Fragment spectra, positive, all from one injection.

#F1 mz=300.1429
70.0650 126 C4H8N+
72.0807 53 C4H10N+
84.0443 23
84.0805 44 C5H10N+
86.0962 60 C5H12N+
91.0540 33
93.0697 78 C7H9+
103.0539 46 C8H7+ loss of C6H15NO6
110.0711 76
116.0704 29
121.0645 999 C8H9O+ loss of C6H13NO5
141.0508 36
144.0653 30
150.0911 70 C9H12NO+ loss of C5H10O5
162.0758 43 C6H12NO4+ loss of C8H10O2
187.0560 57
264.1223 31
282.1329 667 C14H20NO5+ loss of H2O
300.1416 237 C14H22NO6+ precursor
Best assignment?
C14H22NO6+; most likely C14H21NO6 as [M+H]+. No structure assigned. Eluted at 24 s.
Structure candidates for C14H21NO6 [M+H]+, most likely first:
Oc1ccc(CCNCC2(O)OCC(O)C(O)C2O)cc1 (in silico) 0.06
OCC1OC(O)(CNCCc2ccc(O)cc2)C(O)C1O (in silico) 0.05
not listed 0.89

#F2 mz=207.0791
56.0497 827 C3H6N+ loss of C4H9NO3S
60.0445 564 C2H6NO+ loss of C5H9NO2S
61.0108 357 C2H5S+ loss of C5H10N2O3
68.0494 104 C4H6N+ loss of C3H9NO3S
70.0650 84 C4H8N+ loss of C3H7NO3S
72.0807 50 C4H10N+ loss of C3H5NO3S
74.0599 700 C3H8NO+ loss of C4H7NO2S
84.0442 125 C4H6NO+ loss of C3H9NO2S
84.0805 70 C5H10N+ loss of C2H5NO3S
86.0962 189 C5H12N+ loss of C2H3NO3S
87.0261 52
102.0548 241 C4H8NO2+ loss of C3H7NOS
104.0526 888 C4H10NS+ loss of C3H5NO3
110.0709 61
113.0707 888 C5H9N2O+ loss of C2H6O2S
120.0653 386
120.0799 114
124.0867 143
130.0497 123 C5H8NO3+ loss of C2H7NS
133.0315 529 C5H9O2S+ loss of C2H6N2O
150.0580 999 C5H12NO2S+ loss of C2H3NO
159.0760 512 C6H11N2O3+ loss of CH4S
161.0738 154 C6H13N2OS+ loss of CH2O2
166.0015 73
170.0918 73
184.0121 71
189.0865 167
207.0766 68
What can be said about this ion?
Tentative: Glycyl-dl-methionine (C7H14N2O3S, [M+H]+), NCC(=O)NC(CCSC)C(=O)O, or a close isomer. Class: Carboxylic acids and derivatives. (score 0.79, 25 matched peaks). Eluted at 25 s.

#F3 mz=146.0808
55.0544 93 C4H7+ loss of C2H5NO3
56.0497 233 C3H6N+ loss of C3H6O3
58.0653 187 C3H8N+ loss of C3H4O3
60.0809 345 C3H10N+ loss of C3H2O3
72.0443 133 C3H6NO+ loss of C3H6O2
72.0807 999 C4H10N+ loss of C2H2O3
74.0600 146 C3H8NO+ loss of C3H4O2
80.0493 138 C5H6N+ loss of CH6O3
81.0333 497 C5H5O+ loss of CH7NO2
82.0649 313 C5H8N+ loss of CH2O2 + H2O
83.0489 309 C5H7O+ loss of CH5NO2
84.0443 384 C4H6NO+ loss of C2H6O2
84.0806 136 C5H10N+ loss of CH2O3
86.0598 505 C4H8NO+ loss of C2H4O2
87.0439 833 C4H7O2+ loss of C2H5NO
98.0597 91 C5H8NO+ loss of CH4O2
100.0212 85
100.0754 274 C5H10NO+ loss of CH2O2
100.1118 108
102.0546 123 C4H8NO2+ loss of C2H4O
110.0597 355 C6H8NO+ loss of 2 H2O
111.0439 265 C6H7O2+ loss of H2O + NH3
112.1117 278
118.0650 88
119.0490 90
128.0703 363 C6H10NO2+ loss of H2O
129.0543 155 C6H9O3+ loss of NH3
146.0808 735 C6H12NO3+ precursor
Which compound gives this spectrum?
The ion is C6H12NO3+. Eluted at 28 s.

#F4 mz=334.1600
56.0496 107 C3H6N+
60.0445 597 C2H6NO+
70.0650 158 C4H8N+
72.0806 999 C4H10N+
74.0598 337 C3H8NO+
84.0442 454 C4H6NO+
84.0806 158 C5H10N+
86.0962 879 C5H12N+
87.0551 154 C3H7N2O+
88.0390 131 C3H6NO2+
101.0707 111 C4H9N2O+
102.0547 288 C4H8NO2+
118.0859 196 C5H12NO2+
126.0546 380 C6H8NO2+
132.1015 118 C6H14NO2+
144.0652 103 C6H10NO3+ loss of C7H14N2O4
154.0496 142 C7H8NO3+ loss of C6H16N2O4
159.0914 104 C10H11N2+ loss of C3H13NO7
171.0760 213 C7H11N2O3+ loss of C6H13NO4
187.1076 100 C8H15N2O3+ loss of C5H9NO4
187.1436 364 C9H19N2O2+ loss of C4H5NO5
189.0865 585 C7H13N2O4+ loss of C6H11NO3
201.1230 346 C9H17N2O3+ loss of C4H7NO4
203.0659 136 C7H11N2O5+ loss of C6H13NO2
215.1382 140 C10H19N2O3+ loss of C3H5NO4
217.0814 855 C8H13N2O5+ loss of C5H11NO2
229.1177 238 C10H17N2O4+ loss of C3H7NO3
334.1617 141 C13H24N3O7+ precursor
Identity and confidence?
C13H24N3O7+; most likely C13H23N3O7 as [M+H]+. No structure assigned. Eluted at 30 s.
Structure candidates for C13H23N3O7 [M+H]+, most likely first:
Ser-Glu-Val, CC(C)C(NC(=O)C(CCC(=O)O)NC(=O)C(N)CO)C(=O)O 0.11
Glu-Val-Ser, CC(C)C(NC(=O)C(N)CCC(=O)O)C(=O)NC(CO)C(=O)O 0.03
not listed 0.86

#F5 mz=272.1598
70.0650 999 C4H8N+
72.0806 95 C4H10N+
84.0806 30
86.0962 73 C5H12N+ loss of C7H10N2O4
110.0710 21
116.0703 64 C5H10NO2+ loss of C7H12N2O2
127.0862 371 C6H11N2O+ loss of C6H11NO3
129.1019 30
155.0811 222 C7H11N2O2+ loss of C5H11NO2
175.1188 35
215.1385 101 C10H19N2O3+ loss of C2H3NO
226.1187 23
272.1633 125
Best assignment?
The ion is C12H22N3O4+. Likely class: Polypeptides. Eluted at 37 s.

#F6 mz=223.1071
70.0650 31
84.0806 42 C5H10N+ loss of C6H5NO3
86.0962 29
103.0540 32
120.0805 999 C8H10N+ loss of C3H5NO3
166.0858 270 C9H12NO2+ loss of C2H3NO
177.1018 105 C10H13N2O+ loss of CH2O2
223.1072 40 C11H15N2O3+ precursor
Best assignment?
The ion is C11H15N2O3+. Likely class: Carboxylic acids and derivatives. May be an in-source fragment. Eluted at 39 s.

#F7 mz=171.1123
55.0544 69 C4H7+ loss of C4H8N2O2
69.0698 59 C5H9+ loss of C3H6N2O2
70.0650 60 C4H8N+ loss of C4H7NO2
72.0443 149
72.0806 202 C4H10N+ loss of C4H5NO2
75.0551 52 C2H7N2O+ loss of C6H8O
83.0853 39
84.0442 46 C4H6NO+ loss of C4H9NO
84.0806 59 C5H10N+ loss of C3H5NO2
86.0962 999 C5H12N+ loss of C3H3NO2
89.0707 118
98.0962 34
100.0752 22 C5H10NO+ loss of C3H5NO
110.0710 53
126.0546 21 C6H8NO2+ loss of C2H7N
126.0911 38 C7H12NO+ loss of CH3NO
130.0164 50
143.1175 224 C7H15N2O+ loss of CO
148.0259 24
171.1117 67 C8H15N2O2+ precursor
What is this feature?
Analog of Gly-Ile (CCC(C)C(NC(=O)CN)C(=O)O); mass difference -18.0106, -H2O. 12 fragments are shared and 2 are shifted. Ion formula C8H15N2O2+. The scaffold is a hypothesis. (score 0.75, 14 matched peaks). Eluted at 47 s.

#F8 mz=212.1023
55.0543 87 C4H7+ loss of C5H7N3O3
69.0698 710 C5H9+ loss of C4H5N3O3
70.0650 769 C4H8N+ loss of C5H6N2O3
71.0683 97
72.0805 126 C4H10N+ loss of C5H4N2O3
83.0601 94 C4H7N2+ loss of C5H7NO3
84.0442 250 C4H6NO+ loss of C5H8N2O2
84.0806 630 C5H10N+ loss of C4H4N2O3
85.0282 84 C4H5O2+ loss of C5H9N3O
86.0963 360 C5H12N+ loss of C4H2N2O3
98.0235 226 C4H4NO2+ loss of C5H10N2O
103.0540 124 C8H7+ loss of CH7N3O3
110.0234 898 C5H4NO2+ loss of C4H10N2O
110.0599 93 C6H8NO+ loss of C3H6N2O2
110.0711 499 C5H8N3+ loss of C4H6O3
114.0658 107 C4H8N3O+ loss of C5H6O2
120.0805 825 C8H10N+ loss of CH4N2O3
124.0390 175 C6H6NO2+ loss of C3H8N2O
125.0706 934 C6H9N2O+ loss of C3H5NO2
129.1019 190 C6H13N2O+ loss of C3HNO2
130.0862 152 C6H12NO2+ loss of C3H2N2O
153.0658 102 C7H9N2O2+ loss of C2H5NO
156.0762 111 C6H10N3O2+ loss of C3H4O
166.0856 736
166.0977 115 C8H12N3O+ loss of CH2O2
184.0968 100
195.0757 999 C9H11N2O3+ loss of NH3
212.1036 317 C9H14N3O3+ precursor
Annotation?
C9H14N3O3+; most likely C9H13N3O3 as [M+H]+. No structure assigned. Likely class: Carboxylic acids and derivatives. Eluted at 48 s.

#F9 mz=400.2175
70.0650 999 C4H8N+
72.0806 292 C4H10N+
75.0551 54 C2H7N2O+
84.0442 87 C4H6NO+
84.0806 59 C5H10N+
86.0961 139 C5H12N+
87.0550 92 C3H7N2O+
110.0709 97 C5H8N3+
116.0704 76 C5H10NO2+
127.0861 58 C6H11N2O+
129.1020 63 C6H13N2O+
141.0656 33
143.1176 82 C7H15N2O+
155.0813 34
156.0763 34
169.0603 32
173.0916 33
186.0875 41 C7H12N3O3+
186.1232 32
187.1074 167 C8H15N2O3+
195.0757 41 C9H11N2O3+
196.0597 70 C9H10NO4+
213.0865 37
215.1384 405 C10H19N2O3+ loss of C7H11N3O3
230.1132 116 C9H16N3O4+ loss of C8H14N2O2
244.1286 111 C10H18N3O4+ loss of C7H12N2O2
285.1545 66 C12H21N4O4+ loss of C5H9NO2
400.2134 50 C17H30N5O6+ precursor
What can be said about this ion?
C17H30N5O6+; most likely C17H29N5O6 as [M+H]+. No structure assigned. Eluted at 57 s.

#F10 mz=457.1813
70.0650 239 C4H8N+
72.0806 67 C4H10N+
84.0441 31
84.0808 37
86.0962 83 C5H12N+
87.0550 21
110.0710 142 C5H8N3+
116.0703 37
120.0806 27
129.1019 22
137.0455 999 C5H5N4O+
156.0766 30
196.0602 20
229.1542 25
230.1137 26
Identity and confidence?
Best formula C21H24N6O6 as [M+H]+; not identified further. Eluted at 57 s.

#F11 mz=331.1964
69.0698 65 C5H9+
70.0650 152 C4H8N+
71.0683 44
72.0806 161 C4H10N+
83.0601 182 C4H7N2+
84.0441 285 C4H6NO+
84.0805 58 C5H10N+
86.0961 999 C5H12N+
90.0547 168 C3H8NO2+
101.0707 56 C4H9N2O+
129.0654 52 C5H9N2O2+
129.1018 43 C6H13N2O+
131.1176 88 C6H15N2O+
147.0759 37
155.0811 30
157.1329 28
166.0858 29
186.1233 40 C8H16N3O2+ loss of C6H11NO3
196.1440 114 C10H18N3O+ loss of C4H9NO4
197.1279 105 C10H17N2O2+ loss of C4H10N2O3
200.1024 134 C8H14N3O3+ loss of C6H13NO2
201.0864 64 C8H13N2O4+ loss of C6H14N2O
214.1540 46 C10H20N3O2+ loss of C4H7NO3
218.1163 67 C13H16NO2+ loss of CH11N3O3
224.1385 34
225.1227 90 C11H17N2O3+ loss of C3H10N2O2
242.1491 219 C11H20N3O3+ loss of C3H7NO2
313.1926 113
What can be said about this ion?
C14H27N4O5+; most likely C14H26N4O5 as [M+H]+. No structure assigned. Eluted at 59 s.
Structure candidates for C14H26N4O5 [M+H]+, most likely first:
Gln-Leu-Ala, CC(C)CC(NC(=O)C(N)CCC(N)=O)C(=O)NC(C)C(=O)O 0.16
Gln-Ile-Ala, CCC(C)C(NC(=O)C(N)CCC(N)=O)C(=O)NC(C)C(=O)O 0.06
not listed 0.78

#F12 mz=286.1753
56.0497 28
70.0650 999 C4H8N+
72.0807 212 C4H10N+
84.0442 30 C4H6NO+
84.0806 25 C5H10N+
86.0962 170 C5H12N+
99.0550 38
110.0710 43 C5H8N3+ loss of C8H16O4
116.0703 283 C5H10NO2+ loss of C8H14N2O2
127.0499 47
127.0862 62 C6H11N2O+ loss of C7H13NO3
141.1019 113 C7H13N2O+ loss of C6H11NO3
143.1176 73 C7H15N2O+ loss of C6H9NO3
155.0811 38
169.0967 144
171.1125 33
173.0916 47 C7H13N2O3+ loss of C6H11NO
187.1074 26
189.1227 25 C8H17N2O3+ loss of C5H7NO
215.1386 37
240.1337 58 C11H18N3O3+ loss of C2H6O
286.1757 138 C13H24N3O4+ precursor
Best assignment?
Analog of Pro-ile (CCC(C)C(NC(=O)C1CCCN1)C(=O)O); mass difference +57.0215, +C2H3NO. 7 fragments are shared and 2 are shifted. Ion C13H24N3O4+, neutral C13H23N3O4. The formula is firmer than the structure. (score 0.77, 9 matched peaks). Eluted at 61 s.

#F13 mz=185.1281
55.0545 32
55.9346 38
56.0497 38
60.0445 27
69.0698 56 C5H9+ loss of C4H8N2O2
70.0651 999 C4H8N+ loss of C5H9NO2
72.0807 111 C4H10N+ loss of C5H7NO2
74.0599 34
81.0697 31
84.0442 131 C4H6NO+ loss of C5H11NO
84.0806 196 C5H10N+ loss of C4H7NO2
86.0962 398 C5H12N+ loss of C4H5NO2
88.0213 69
96.0442 31
101.0707 30
102.0548 82 C4H8NO2+ loss of C5H9N
112.9997 35
116.9514 26
118.9670 30
124.0391 25
129.1019 68 C6H13N2O+ loss of C3H4O
130.0860 91 C6H12NO2+ loss of C3H5N
141.0651 59 C6H9N2O2+ loss of C3H8
141.1019 26
142.1222 44 C8H16NO+ loss of HNCO
147.1124 70 C6H15N2O2+ loss of C3H2
159.1121 30
163.9401 29
What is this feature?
The ion is C9H17N2O2+. May be an in-source fragment. Eluted at 67 s.

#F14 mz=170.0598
68.0495 14
70.0650 30
71.0684 11
82.0650 15
84.0443 15
84.0807 14
86.0599 14
86.0961 22
92.0493 52
93.0571 83
96.0806 14
101.0195 27
110.0598 17
110.0711 33
114.0549 11
115.0540 287 C9H7+ loss of C2HNO
119.0298 48
124.0753 38
124.0863 17
124.1118 27
128.0704 13
128.9507 12
129.0201 13
142.0649 235 C10H8N+ loss of CO
142.0851 17
147.0245 62
152.0702 18
170.0597 999 C11H8NO+ precursor
What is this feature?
The ion is C11H8NO+. Eluted at 68 s.

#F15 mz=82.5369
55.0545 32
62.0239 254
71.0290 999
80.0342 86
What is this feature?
Unknown. Eluted at 73 s.

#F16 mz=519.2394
60.0445 412 C2H6NO+
70.0287 123 C3H4NO+
70.0651 140 C4H8N+
72.0807 141 C4H10N+
74.0599 118 C3H8NO+
84.0442 474 C4H6NO+
84.0805 149 C5H10N+
86.0962 999 C5H12N+
87.0551 727 C3H7N2O+
101.0707 97 C4H9N2O+
102.0548 182 C4H8NO2+
110.0711 114 C5H8N3+
117.0656 157 C4H9N2O2+
127.0498 148 C5H7N2O2+
130.0858 109 C6H12NO2+
145.0608 175 C5H9N2O3+
159.0762 112 C6H11N2O3+
172.0711 84 C6H10N3O3+
186.0864 103 C7H12N3O3+
201.1225 90 C9H17N2O3+
204.0973 88 C7H14N3O4+
226.0825 121 C9H12N3O4+
243.1344 138 C12H15N6+
244.0910 132 C7H12N6O4+•
259.1050 143
360.1500 87 C13H22N5O7+ loss of C7H13NO3
371.1187 95 C14H19N4O8+ loss of C6H16N2O2
388.1452 308 C14H22N5O8+ loss of C6H13NO2
Best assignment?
C20H35N6O10+; most likely C20H34N6O10 as [M+H]+. No structure assigned. Eluted at 75 s.

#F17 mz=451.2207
55.0545 44 C4H7+
56.0498 208 C3H6N+
61.0107 63 C2H5S+
70.0650 999 C4H8N+
72.0807 528 C4H10N+
74.0599 388 C3H8NO+
84.0442 155 C4H6NO+
84.0806 57 C5H10N+
86.0962 217 C5H12N+
102.0548 101 C4H8NO2+
104.0528 276 C4H10NS+
110.0711 184 C5H8N3+
120.0653 126 C4H10NO3+
120.0806 208 C8H10N+
129.1018 45 C6H13N2O+
130.0497 52 C5H8NO3+
136.0755 122 C8H10NO+
158.0995 238 C8H16NS+
185.0917 35
188.0701 100 C11H10NO2+
201.1229 36
203.1024 117 C8H15N2O4+
203.1212 310 C9H19N2OS+
221.1130 285 C8H17N2O5+
231.1158 151
279.1332 305
332.1635 36
451.2234 61 C18H35N4O7S+ precursor
What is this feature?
C18H35N4O7S+; most likely C18H34N4O7S as [M+H]+. No structure assigned. Likely class: Carboxylic acids and derivatives. Eluted at 89 s.
Structure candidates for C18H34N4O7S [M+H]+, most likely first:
CSCCC(N)C(=O)NC(C(=O)NC(C(=O)NC(C(=O)O)C(C)O)C(C)O)C(C)C (in silico) 0.21
not listed 0.79

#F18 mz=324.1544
56.0496 40
60.0446 42 C2H6NO+
70.0650 181 C4H8N+
72.0806 83 C4H10N+
74.0599 89 C3H8NO+
83.0601 23
84.0443 117 C4H6NO+
84.0806 127 C5H10N+
86.0962 147 C5H12N+
87.0549 28
102.0548 38
110.0708 74 C5H8N3+
116.0702 44 C5H10NO2+
120.0805 999 C8H10N+
129.1020 33
130.0495 26
130.0860 26
131.0809 24
144.0807 71 C10H10N+ loss of C5H12N2O5
145.0840 74
159.0759 43 C6H11N2O3+ loss of C9H11NO2
166.0857 46 C9H12NO2+ loss of C6H10N2O3
177.1018 303 C10H13N2O+ loss of C5H9NO4
205.0966 68 C11H13N2O2+ loss of C4H9NO3
207.1127 71 C11H15N2O2+ loss of C4H7NO3
249.1225 28
306.1454 121
324.1537 65 C15H22N3O5+ precursor
Annotation?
C15H22N3O5+; most likely C15H21N3O5 as [M+H]+. No structure assigned. Eluted at 90 s.
Structure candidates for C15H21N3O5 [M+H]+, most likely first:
Gly-Phe-Thr, CC(O)C(NC(=O)C(Cc1ccccc1)NC(=O)CN)C(=O)O 0.30
not listed 0.70

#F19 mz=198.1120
55.0544 161 C4H7+ loss of C6H9NO3
56.0496 85 C3H6N+ loss of C7H10O3
67.0541 82 C5H7+ loss of C5H9NO3
69.0698 244 C5H9+ loss of C5H7NO3
70.0650 999 C4H8N+ loss of C6H8O3
72.0807 537 C4H10N+ loss of C6H6O3
74.0963 348 C4H12N+ loss of C6H4O3
81.0696 88 C6H9+ loss of C4H7NO3
83.0854 107 C6H11+ loss of C4H5NO3
84.0442 270 C4H6NO+ loss of C6H10O2
84.0806 224 C5H10N+ loss of C5H6O3
86.0599 114 C4H8NO+ loss of C6H8O2
86.0962 532 C5H12N+ loss of C5H4O3
93.0697 119 C7H9+ loss of C3H7NO3
98.0598 81 C5H8NO+ loss of C5H8O2
100.0753 143 C5H10NO+ loss of C5H6O2
107.0854 104 C8H11+ loss of C2H5NO3
110.0711 251
121.0757 118
125.0706 347
126.1273 105 C8H16N+ loss of C2O3
135.0911 85
140.0465 126 C7H8O3+•
153.0658 83
153.1014 604
163.0866 129
171.1487 125
181.0968 437
What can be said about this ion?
The ion is C10H16NO3+. Eluted at 93 s.

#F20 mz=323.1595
70.0650 201 C4H8N+
72.0806 122 C4H10N+
84.0441 102 C4H6NO+
84.0805 142 C5H10N+
86.0961 250 C5H12N+
88.0389 30
110.0709 47
129.1017 95 C6H13N2O+ loss of C10H10O4
132.1015 46 C6H14NO2+ loss of C10H9NO3
144.0804 999 C10H10N+ loss of C6H13NO5
156.0799 63 C11H10N+ loss of C5H13NO5
174.0757 35
177.0539 33
185.1068 137 C12H13N2+ loss of C4H10O5
258.1109 25
276.1217 76 C15H18NO4+ loss of CH5NO
287.1376 32
288.1229 59 C16H18NO4+ loss of H2O + NH3
305.1486 204 C16H21N2O4+ loss of H2O
323.1576 96 C16H23N2O5+ precursor
Best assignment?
C16H23N2O5+; most likely C16H22N2O5 as [M+H]+. No structure assigned. Eluted at 101 s.

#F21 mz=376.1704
56.0497 69 C3H6N+
70.0287 94 C3H4NO+
70.0650 492 C4H8N+
72.0807 100 C4H10N+
84.0442 964 C4H6NO+
85.0282 91 C4H5O2+
86.0962 999 C5H12N+
88.0391 470 C3H6NO2+
98.0235 154 C4H4NO2+
102.0547 531 C4H8NO2+
132.1016 514 C6H14NO2+
133.0605 51 C4H9N2O3+
136.0390 123 C7H6NO2+
139.0499 107 C6H7N2O2+
154.0497 83 C7H8NO3+
157.0605 106 C6H9N2O3+
172.0600 84 C7H10NO4+
181.0603 426 C8H9N2O3+ loss of C7H17NO5
197.1280 68 C10H17N2O2+ loss of C5H9NO6
199.0710 198 C8H11N2O4+ loss of C7H15NO4
201.1231 65 C9H17N2O3+ loss of C6H9NO5
217.0814 769 C8H13N2O5+ loss of C7H13NO3
227.0652 71 C9H11N2O5+ loss of C6H15NO3
243.1332 82 C11H19N2O4+ loss of C4H7NO4
245.0760 810 C9H13N2O6+ loss of C6H13NO2
247.1284 71 C10H19N2O5+ loss of C5H7NO3
279.1332 89 C14H19N2O4+ loss of CH7NO4
294.1433 46 C14H20N3O4+ loss of CH6O4
What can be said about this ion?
C15H26N3O8+; most likely C15H25N3O8 as [M+H]+. No structure assigned. Likely class: Polypeptides. Eluted at 103 s.
Structure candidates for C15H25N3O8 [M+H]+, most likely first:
Asp-Glu-Leu, CC(C)CC(NC(=O)C(CCC(=O)O)NC(=O)C(N)CC(=O)O)C(=O)O 0.10
Asp-Glu-Ile, CCC(C)C(NC(=O)C(CCC(=O)O)NC(=O)C(N)CC(=O)O)C(=O)O 0.07
Glu-Asp-Ile, CCC(C)C(NC(=O)C(CC(=O)O)NC(=O)C(N)CCC(=O)O)C(=O)O 0.04
not listed 0.79

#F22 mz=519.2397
60.0445 595 C2H6NO+
70.0286 224 C3H4NO+
70.0652 82 C4H8N+
84.0442 366 C4H6NO+
86.0962 450 C5H12N+
87.0551 999 C3H7N2O+
102.0546 177 C4H8NO2+
117.0656 233 C4H9N2O2+
127.0499 101 C5H7N2O2+
132.1017 85 C6H14NO2+
136.0394 82 C7H6NO2+
145.0604 221 C5H9N2O3+
172.0709 75 C6H10N3O3+
185.0551 89 C7H9N2O4+
197.1280 85 C10H17N2O2+
226.0817 144 C9H12N3O4+
243.1335 137 C11H19N2O4+
244.0923 216 C9H14N3O5+
259.1041 160
261.1436 65 C11H21N2O5+
294.1443 82 C14H20N3O4+
360.1501 96 C13H22N5O7+ loss of C7H13NO3
371.1183 133 C14H19N4O8+ loss of C6H16N2O2
388.1449 339 C14H22N5O8+ loss of C6H13NO2
456.2094 105
501.2280 90 C20H33N6O9+ loss of H2O
502.2125 85 C20H32N5O10+ loss of NH3
519.2416 101 C20H35N6O10+ precursor
What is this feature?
C20H35N6O10+; most likely C20H34N6O10 as [M+H]+. No structure assigned. Eluted at 105 s.

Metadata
Sample origin: Mus musculus
Instrument: Q Exactive
Study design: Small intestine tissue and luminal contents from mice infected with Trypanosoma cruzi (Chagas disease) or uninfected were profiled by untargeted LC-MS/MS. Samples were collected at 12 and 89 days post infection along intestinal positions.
Time: 89 days post infection
Method: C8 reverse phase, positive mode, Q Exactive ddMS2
Treatment: uninfected control
Material: small intestine contents
Project: Mice GIMap Small-Intestine Positive
